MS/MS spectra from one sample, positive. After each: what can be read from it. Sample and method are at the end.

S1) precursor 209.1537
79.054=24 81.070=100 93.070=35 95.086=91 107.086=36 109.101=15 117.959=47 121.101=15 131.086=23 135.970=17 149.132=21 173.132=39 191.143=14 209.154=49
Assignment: Composition C13H21O2+; not identified further. RT 691 s.
Assigned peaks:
79.054 C6H7+ loss of C7H14O2
81.070 C6H9+ loss of C7H12O2
93.070 C7H9+ loss of C6H12O2
95.086 C7H11+ loss of C6H10O2
107.086 C8H11+ loss of C5H10O2
109.101 C8H13+ loss of C5H8O2
121.101 C9H13+ loss of C4H8O2
131.086 C10H11+ loss of C3H10O2
149.132 C11H17+ loss of C2H4O2
173.132 C13H17+ loss of 2 H2O
191.143 C13H19O+ loss of H2O
209.154 C13H21O2+ precursor

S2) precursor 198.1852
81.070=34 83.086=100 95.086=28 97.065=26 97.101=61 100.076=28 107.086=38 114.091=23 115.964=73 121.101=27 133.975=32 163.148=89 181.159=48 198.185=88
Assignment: Composition C12H24NO+; not identified further. RT 692 s.
Assigned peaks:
81.070 C6H9+ loss of C6H15NO
83.086 C6H11+ loss of C6H13NO
95.086 C7H11+ loss of C5H13NO
97.065 C6H9O+ loss of C6H15N
97.101 C7H13+ loss of C5H11NO
100.076 C5H10NO+ loss of C7H14
107.086 C8H11+ loss of C4H13NO
114.091 C6H12NO+ loss of C6H12
121.101 C9H13+ loss of C3H11NO
163.148 C12H19+ loss of H2O + NH3
181.159 C12H21O+ loss of NH3
198.185 C12H24NO+ precursor

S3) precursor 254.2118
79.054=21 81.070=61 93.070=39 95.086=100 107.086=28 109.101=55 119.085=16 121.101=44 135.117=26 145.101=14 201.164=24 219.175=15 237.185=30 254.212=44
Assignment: Composition C15H28NO2+; not identified further. RT 759 s.
Assigned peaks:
79.054 C6H7+ loss of C9H21NO2
81.070 C6H9+ loss of C9H19NO2
93.070 C7H9+ loss of C8H19NO2
95.086 C7H11+ loss of C8H17NO2
107.086 C8H11+ loss of C7H17NO2
109.101 C8H13+ loss of C7H15NO2
119.085 C9H11+ loss of C6H17NO2
121.101 C9H13+ loss of C6H15NO2
135.117 C10H15+ loss of C5H13NO2
201.164 C15H21+ loss of 2 H2O + NH3
219.175 C15H23O+ loss of H2O + NH3
237.185 C15H25O2+ loss of NH3
254.212 C15H28NO2+ precursor

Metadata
MS platform: Q Exactive
This injection: method: C18 chromatography, positive mode, Q Exactive; run type: blank
Study: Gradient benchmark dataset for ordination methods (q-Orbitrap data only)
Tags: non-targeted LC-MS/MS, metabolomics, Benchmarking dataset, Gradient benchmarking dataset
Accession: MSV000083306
